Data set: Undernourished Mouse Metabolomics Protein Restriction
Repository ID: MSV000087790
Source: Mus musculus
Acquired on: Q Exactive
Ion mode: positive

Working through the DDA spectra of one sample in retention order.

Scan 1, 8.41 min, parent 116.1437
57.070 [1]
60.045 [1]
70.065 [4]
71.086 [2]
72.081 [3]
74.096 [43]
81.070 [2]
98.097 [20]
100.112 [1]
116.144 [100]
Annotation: C7H18N+; most likely C7H17N as [M+H]+. No structure assigned. Estimated probability 0.99.
Peak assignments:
  71.086 = C5H11+ loss of C2H7N
  72.081 = C4H10N+ loss of C3H8
  74.096 = C4H12N+ loss of C3H6
  116.144 = C7H18N+ (precursor)
Possible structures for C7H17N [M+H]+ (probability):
  N,N-diethylpropan-2-amine, CCN(CC)C(C)C (10%)
  CCCN(CC)CC (6%)
  other (84%)

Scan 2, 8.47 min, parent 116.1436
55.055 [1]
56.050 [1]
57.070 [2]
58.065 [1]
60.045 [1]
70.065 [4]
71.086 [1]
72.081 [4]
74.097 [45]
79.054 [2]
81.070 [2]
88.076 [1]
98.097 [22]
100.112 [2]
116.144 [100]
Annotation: C7H18N+; most likely C7H17N as [M+H]+. No structure assigned. Estimated probability 0.99.
Peak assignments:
  72.081 = C4H10N+ loss of C3H8
  74.097 = C4H12N+ loss of C3H6
  100.112 = C6H14N+ loss of CH4
  116.144 = C7H18N+ (precursor)
Possible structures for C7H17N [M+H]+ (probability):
  N,N-diethylpropan-2-amine, CCN(CC)C(C)C (10%)
  CCCN(CC)CC (6%)
  other (84%)

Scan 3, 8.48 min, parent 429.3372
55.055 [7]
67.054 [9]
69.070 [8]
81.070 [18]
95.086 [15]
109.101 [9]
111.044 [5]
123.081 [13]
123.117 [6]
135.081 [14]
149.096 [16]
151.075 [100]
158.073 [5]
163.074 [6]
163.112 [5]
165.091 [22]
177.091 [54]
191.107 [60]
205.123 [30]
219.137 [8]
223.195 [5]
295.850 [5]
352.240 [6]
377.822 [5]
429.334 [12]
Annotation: Ion formula C28H45O3+; adduct and structure open. Class: Prenol lipids. Estimated probability 0.99.
Peak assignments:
  55.055 = C4H7+
  67.054 = C5H7+
  69.070 = C5H9+
  81.070 = C6H9+
  95.086 = C7H11+
  109.101 = C8H13+
  111.044 = C6H7O2+
  123.081 = C8H11O+
  123.117 = C9H15+
  135.081 = C9H11O+
  149.096 = C10H13O+
  151.075 = C9H11O2+
  163.112 = C11H15O+
  165.091 = C10H13O2+
  177.091 = C11H13O2+
  191.107 = C12H15O2+
  205.123 = C13H17O2+
  219.137 = C14H19O2+
  429.334 = C28H45O3+ (precursor)

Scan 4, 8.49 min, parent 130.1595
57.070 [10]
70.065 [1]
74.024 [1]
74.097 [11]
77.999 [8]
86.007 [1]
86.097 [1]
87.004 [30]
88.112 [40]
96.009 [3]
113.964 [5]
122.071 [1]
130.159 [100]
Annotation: Ion formula C8H20N+; adduct and structure open. Estimated probability 1.00.
Peak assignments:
  57.070 = C4H9+ loss of C4H11N
  74.097 = C4H12N+ loss of C4H8
  88.112 = C5H14N+ loss of C3H6
  130.159 = C8H20N+ (precursor)

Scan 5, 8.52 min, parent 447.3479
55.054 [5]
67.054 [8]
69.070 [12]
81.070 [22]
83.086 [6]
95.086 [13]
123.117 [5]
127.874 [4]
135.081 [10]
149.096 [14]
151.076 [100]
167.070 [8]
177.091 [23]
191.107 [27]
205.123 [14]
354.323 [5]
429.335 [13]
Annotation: Ion formula C28H47O4+; adduct and structure open. Estimated probability 0.99.
Peak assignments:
  55.054 = C4H7+
  67.054 = C5H7+
  69.070 = C5H9+
  81.070 = C6H9+
  83.086 = C6H11+
  95.086 = C7H11+
  123.117 = C9H15+
  135.081 = C9H11O+
  149.096 = C10H13O+
  151.076 = C9H11O2+
  167.070 = C9H11O3+
  177.091 = C11H13O2+
  191.107 = C12H15O2+
  429.335 = C28H45O3+ loss of H2O

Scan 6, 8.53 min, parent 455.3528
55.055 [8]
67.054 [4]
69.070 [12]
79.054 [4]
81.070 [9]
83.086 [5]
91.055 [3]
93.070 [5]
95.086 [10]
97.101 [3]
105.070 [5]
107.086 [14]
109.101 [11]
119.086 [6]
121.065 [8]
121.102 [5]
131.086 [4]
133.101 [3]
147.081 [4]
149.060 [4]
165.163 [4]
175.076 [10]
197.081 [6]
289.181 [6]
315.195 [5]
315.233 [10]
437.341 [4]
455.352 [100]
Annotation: Ion formula C30H47O3+; adduct and structure open. Estimated probability 1.00.
Peak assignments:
  55.055 = C4H7+
  67.054 = C5H7+
  69.070 = C5H9+
  79.054 = C6H7+
  81.070 = C6H9+
  83.086 = C6H11+
  91.055 = C7H7+
  93.070 = C7H9+
  95.086 = C7H11+
  97.101 = C7H13+
  105.070 = C8H9+
  107.086 = C8H11+
  109.101 = C8H13+
  119.086 = C9H11+
  121.065 = C8H9O+
  121.102 = C9H13+
  131.086 = C10H11+
  133.101 = C10H13+
  147.081 = C10H11O+
  149.060 = C9H9O2+
  165.163 = C12H21+
  175.076 = C11H11O2+
  315.195 = C20H27O3+ loss of C10H20
  315.233 = C21H31O2+ loss of C9H16O
  437.341 = C30H45O2+ loss of H2O
  455.352 = C30H47O3+ (precursor)

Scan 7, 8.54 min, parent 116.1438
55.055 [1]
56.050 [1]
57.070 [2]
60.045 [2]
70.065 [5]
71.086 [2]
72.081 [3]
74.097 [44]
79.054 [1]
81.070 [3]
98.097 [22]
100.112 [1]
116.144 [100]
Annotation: C7H18N+; most likely C7H17N as [M+H]+. No structure assigned. Estimated probability 0.99.
Peak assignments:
  71.086 = C5H11+ loss of C2H7N
  72.081 = C4H10N+ loss of C3H8
  74.097 = C4H12N+ loss of C3H6
  116.144 = C7H18N+ (precursor)
Possible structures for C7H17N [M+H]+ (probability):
  N,N-diethylpropan-2-amine, CCN(CC)C(C)C (10%)
  CCCN(CC)CC (6%)
  other (84%)

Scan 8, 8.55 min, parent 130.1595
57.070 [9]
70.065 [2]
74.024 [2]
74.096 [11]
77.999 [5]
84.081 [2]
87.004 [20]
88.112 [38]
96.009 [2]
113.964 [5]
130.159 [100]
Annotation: Ion formula C8H20N+; adduct and structure open. Class: Organonitrogen compounds. Estimated probability 1.00.
Peak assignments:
  57.070 = C4H9+ loss of C4H11N
  74.096 = C4H12N+ loss of C4H8
  88.112 = C5H14N+ loss of C3H6
  130.159 = C8H20N+ (precursor)

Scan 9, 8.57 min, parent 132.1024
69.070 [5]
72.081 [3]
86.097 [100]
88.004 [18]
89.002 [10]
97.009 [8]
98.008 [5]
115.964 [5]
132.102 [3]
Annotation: C6H14NO2+; most likely C6H13NO2 as [M+H]+. No structure assigned. Estimated probability 1.00.
Peak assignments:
  69.070 = C5H9+ loss of CH5NO2
  86.097 = C5H12N+ loss of CH2O2
  132.102 = C6H14NO2+ (precursor)
Possible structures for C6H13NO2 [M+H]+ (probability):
  Leucine, CC(C)CC(N)C(=O)O (13%)
  Isoleucine, CCC(C)C(N)C(=O)O (6%)
  Norleucine, CCCCC(N)C(=O)O (4%)
  other (77%)

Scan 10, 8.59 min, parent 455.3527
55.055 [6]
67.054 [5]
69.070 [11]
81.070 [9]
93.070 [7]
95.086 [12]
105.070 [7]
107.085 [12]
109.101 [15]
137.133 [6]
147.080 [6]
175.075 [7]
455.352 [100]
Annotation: Ion formula C30H47O3+; adduct and structure open. Estimated probability 1.00.
Peak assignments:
  55.055 = C4H7+
  67.054 = C5H7+
  69.070 = C5H9+
  81.070 = C6H9+
  93.070 = C7H9+
  95.086 = C7H11+
  105.070 = C8H9+
  107.085 = C8H11+
  109.101 = C8H13+
  137.133 = C10H17+
  147.080 = C10H11O+
  175.075 = C11H11O2+
  455.352 = C30H47O3+ (precursor)

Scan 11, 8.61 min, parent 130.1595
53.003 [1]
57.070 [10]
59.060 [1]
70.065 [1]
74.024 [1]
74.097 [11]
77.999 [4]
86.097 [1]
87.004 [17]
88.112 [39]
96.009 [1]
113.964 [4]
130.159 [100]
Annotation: Ion formula C8H20N+; adduct and structure open. Class: Organonitrogen compounds. Estimated probability 1.00.
Peak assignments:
  57.070 = C4H9+ loss of C4H11N
  74.097 = C4H12N+ loss of C4H8
  88.112 = C5H14N+ loss of C3H6
  130.159 = C8H20N+ (precursor)

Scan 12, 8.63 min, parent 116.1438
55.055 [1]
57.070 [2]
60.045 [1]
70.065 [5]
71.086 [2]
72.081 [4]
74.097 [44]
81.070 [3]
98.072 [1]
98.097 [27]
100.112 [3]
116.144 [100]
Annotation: C7H18N+; most likely C7H17N as [M+H]+. No structure assigned. Class: Organonitrogen compounds. Estimated probability 0.99.
Peak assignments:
  71.086 = C5H11+ loss of C2H7N
  72.081 = C4H10N+ loss of C3H8
  74.097 = C4H12N+ loss of C3H6
  100.112 = C6H14N+ loss of CH4
  116.144 = C7H18N+ (precursor)
Possible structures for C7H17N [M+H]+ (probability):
  N,N-diethylpropan-2-amine, CCN(CC)C(C)C (10%)
  CCCN(CC)CC (6%)
  other (84%)

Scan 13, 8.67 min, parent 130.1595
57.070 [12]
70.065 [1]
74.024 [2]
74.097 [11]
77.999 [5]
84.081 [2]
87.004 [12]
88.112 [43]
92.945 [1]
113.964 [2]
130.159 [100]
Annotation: Ion formula C8H20N+; adduct and structure open. Estimated probability 1.00.
Peak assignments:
  57.070 = C4H9+ loss of C4H11N
  74.097 = C4H12N+ loss of C4H8
  88.112 = C5H14N+ loss of C3H6
  130.159 = C8H20N+ (precursor)

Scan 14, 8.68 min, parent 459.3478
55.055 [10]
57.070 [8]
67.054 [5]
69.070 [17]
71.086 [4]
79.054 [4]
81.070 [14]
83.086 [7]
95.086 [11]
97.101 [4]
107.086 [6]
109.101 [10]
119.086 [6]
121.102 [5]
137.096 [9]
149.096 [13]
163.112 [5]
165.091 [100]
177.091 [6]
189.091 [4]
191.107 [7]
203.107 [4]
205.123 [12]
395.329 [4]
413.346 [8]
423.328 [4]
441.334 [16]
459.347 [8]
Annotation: Ion formula C29H47O4+; adduct and structure open. Estimated probability 1.00.
Peak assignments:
  55.055 = C4H7+
  57.070 = C4H9+
  67.054 = C5H7+
  69.070 = C5H9+
  71.086 = C5H11+
  79.054 = C6H7+
  81.070 = C6H9+
  83.086 = C6H11+
  95.086 = C7H11+
  97.101 = C7H13+
  107.086 = C8H11+
  109.101 = C8H13+
  119.086 = C9H11+
  121.102 = C9H13+
  137.096 = C9H13O+
  149.096 = C10H13O+
  163.112 = C11H15O+
  165.091 = C10H13O2+
  177.091 = C11H13O2+
  189.091 = C12H13O2+
  191.107 = C12H15O2+
  205.123 = C13H17O2+
  395.329 = C28H43O+ loss of CH2O2 + H2O
  423.328 = C29H43O2+ loss of 2 H2O
  459.347 = C29H47O4+ (precursor)

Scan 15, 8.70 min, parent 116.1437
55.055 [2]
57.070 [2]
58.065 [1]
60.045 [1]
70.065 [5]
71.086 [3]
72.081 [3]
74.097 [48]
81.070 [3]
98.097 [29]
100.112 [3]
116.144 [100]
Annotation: C7H18N+; most likely C7H17N as [M+H]+. No structure assigned. Estimated probability 0.99.
Peak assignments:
  71.086 = C5H11+ loss of C2H7N
  72.081 = C4H10N+ loss of C3H8
  74.097 = C4H12N+ loss of C3H6
  100.112 = C6H14N+ loss of CH4
  116.144 = C7H18N+ (precursor)
Possible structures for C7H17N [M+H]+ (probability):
  N,N-diethylpropan-2-amine, CCN(CC)C(C)C (10%)
  CCCN(CC)CC (6%)
  other (84%)

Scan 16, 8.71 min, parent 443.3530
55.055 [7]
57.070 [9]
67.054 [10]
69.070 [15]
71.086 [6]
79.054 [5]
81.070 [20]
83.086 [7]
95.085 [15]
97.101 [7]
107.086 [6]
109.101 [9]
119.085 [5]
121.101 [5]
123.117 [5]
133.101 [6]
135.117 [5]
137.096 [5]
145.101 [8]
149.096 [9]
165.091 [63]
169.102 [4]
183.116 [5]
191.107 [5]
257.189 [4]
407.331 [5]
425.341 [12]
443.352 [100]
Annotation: Ion formula C29H47O3+; adduct and structure open. Estimated probability 1.00.
Peak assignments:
  55.055 = C4H7+
  57.070 = C4H9+
  67.054 = C5H7+
  69.070 = C5H9+
  71.086 = C5H11+
  79.054 = C6H7+
  81.070 = C6H9+
  83.086 = C6H11+
  95.085 = C7H11+
  97.101 = C7H13+
  107.086 = C8H11+
  109.101 = C8H13+
  119.085 = C9H11+
  121.101 = C9H13+
  123.117 = C9H15+
  133.101 = C10H13+
  135.117 = C10H15+
  137.096 = C9H13O+
  145.101 = C11H13+
  149.096 = C10H13O+
  165.091 = C10H13O2+
  169.102 = C13H13+
  183.116 = C14H15+
  191.107 = C12H15O2+
  407.331 = C29H43O+ loss of 2 H2O
  425.341 = C29H45O2+ loss of H2O
  443.352 = C29H47O3+ (precursor)

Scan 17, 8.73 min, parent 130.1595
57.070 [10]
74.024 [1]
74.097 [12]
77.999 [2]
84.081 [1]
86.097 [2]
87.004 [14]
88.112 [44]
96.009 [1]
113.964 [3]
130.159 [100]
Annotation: Ion formula C8H20N+; adduct and structure open. Estimated probability 1.00.
Peak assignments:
  57.070 = C4H9+ loss of C4H11N
  74.097 = C4H12N+ loss of C4H8
  86.097 = C5H12N+ loss of C3H8
  88.112 = C5H14N+ loss of C3H6
  130.159 = C8H20N+ (precursor)

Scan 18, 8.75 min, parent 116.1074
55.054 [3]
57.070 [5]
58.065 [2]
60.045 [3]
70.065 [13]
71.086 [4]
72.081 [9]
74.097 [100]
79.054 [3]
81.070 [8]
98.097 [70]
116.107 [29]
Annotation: Ion formula C6H14NO+; adduct and structure open. Estimated probability 1.00.
Peak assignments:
  57.070 = C4H9+ loss of C2H5NO
  70.065 = C4H8N+ loss of C2H6O
  72.081 = C4H10N+ loss of C2H4O
  74.097 = C4H12N+ loss of C2H2O
  81.070 = C6H9+ loss of H2O + NH3
  98.097 = C6H12N+ loss of H2O
  116.107 = C6H14NO+ (precursor)

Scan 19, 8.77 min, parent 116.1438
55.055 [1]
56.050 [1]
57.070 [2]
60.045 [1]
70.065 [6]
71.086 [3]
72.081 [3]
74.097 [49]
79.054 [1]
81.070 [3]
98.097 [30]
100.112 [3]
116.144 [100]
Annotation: C7H18N+; most likely C7H17N as [M+H]+. No structure assigned. Class: Organonitrogen compounds. Estimated probability 0.99.
Peak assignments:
  71.086 = C5H11+ loss of C2H7N
  72.081 = C4H10N+ loss of C3H8
  74.097 = C4H12N+ loss of C3H6
  100.112 = C6H14N+ loss of CH4
  116.144 = C7H18N+ (precursor)
Possible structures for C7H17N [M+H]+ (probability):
  N,N-diethylpropan-2-amine, CCN(CC)C(C)C (10%)
  CCCN(CC)CC (6%)
  other (84%)

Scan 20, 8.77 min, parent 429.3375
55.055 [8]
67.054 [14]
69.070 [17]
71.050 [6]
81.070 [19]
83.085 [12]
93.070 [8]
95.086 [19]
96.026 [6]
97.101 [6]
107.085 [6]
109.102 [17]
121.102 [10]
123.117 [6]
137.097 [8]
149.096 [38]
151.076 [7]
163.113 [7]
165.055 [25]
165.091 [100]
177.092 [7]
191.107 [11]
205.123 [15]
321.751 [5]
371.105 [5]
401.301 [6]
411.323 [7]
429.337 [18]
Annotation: Ion formula C28H45O3+; adduct and structure open. Estimated probability 0.98.
Peak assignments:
  55.055 = C4H7+
  67.054 = C5H7+
  69.070 = C5H9+
  71.050 = C4H7O+
  81.070 = C6H9+
  83.085 = C6H11+
  93.070 = C7H9+
  95.086 = C7H11+
  97.101 = C7H13+
  107.085 = C8H11+
  109.102 = C8H13+
  121.102 = C9H13+
  123.117 = C9H15+
  137.097 = C9H13O+
  149.096 = C10H13O+
  151.076 = C9H11O2+
  163.113 = C11H15O+
  165.055 = C9H9O3+
  165.091 = C10H13O2+
  177.092 = C11H13O2+
  191.107 = C12H15O2+
  205.123 = C13H17O2+
  429.337 = C28H45O3+ (precursor)

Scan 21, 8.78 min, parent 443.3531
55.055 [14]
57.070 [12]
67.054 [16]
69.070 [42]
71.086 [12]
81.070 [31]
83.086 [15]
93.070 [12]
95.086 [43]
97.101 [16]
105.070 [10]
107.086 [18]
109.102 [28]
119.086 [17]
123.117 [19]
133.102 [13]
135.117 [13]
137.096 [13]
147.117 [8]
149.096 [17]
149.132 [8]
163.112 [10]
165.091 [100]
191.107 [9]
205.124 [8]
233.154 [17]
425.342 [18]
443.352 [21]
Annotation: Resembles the [M+H]+ spectrum of ergocalciferol (C=C1CCC(O)CC1=CC=C1CCCC2(C)C1CCC2C(C)C=CC(C)C(C)C, m/z 397.3465); the precursor differs by +CH2O2. 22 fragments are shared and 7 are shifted. That gives C29H46O3 ([M+H]+). The formula is firmer than the structure.
Peak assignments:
  55.055 = C4H7+
  57.070 = C4H9+
  67.054 = C5H7+
  69.070 = C5H9+
  71.086 = C5H11+
  81.070 = C6H9+
  83.086 = C6H11+
  93.070 = C7H9+
  95.086 = C7H11+
  97.101 = C7H13+
  105.070 = C8H9+
  107.086 = C8H11+
  109.102 = C8H13+
  119.086 = C9H11+
  123.117 = C9H15+
  133.102 = C10H13+
  135.117 = C10H15+
  147.117 = C11H15+
  149.132 = C11H17+
  165.091 = C10H13O2+
  191.107 = C12H15O2+
  233.154 = C15H21O2+
  425.342 = C29H45O2+ loss of H2O
  443.352 = C29H47O3+ (precursor)

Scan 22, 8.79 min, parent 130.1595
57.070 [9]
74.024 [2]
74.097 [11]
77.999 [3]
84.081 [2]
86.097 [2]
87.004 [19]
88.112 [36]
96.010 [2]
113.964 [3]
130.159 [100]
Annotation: Ion formula C8H20N+; adduct and structure open. Estimated probability 1.00.
Peak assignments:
  57.070 = C4H9+ loss of C4H11N
  74.097 = C4H12N+ loss of C4H8
  86.097 = C5H12N+ loss of C3H8
  88.112 = C5H14N+ loss of C3H6
  130.159 = C8H20N+ (precursor)
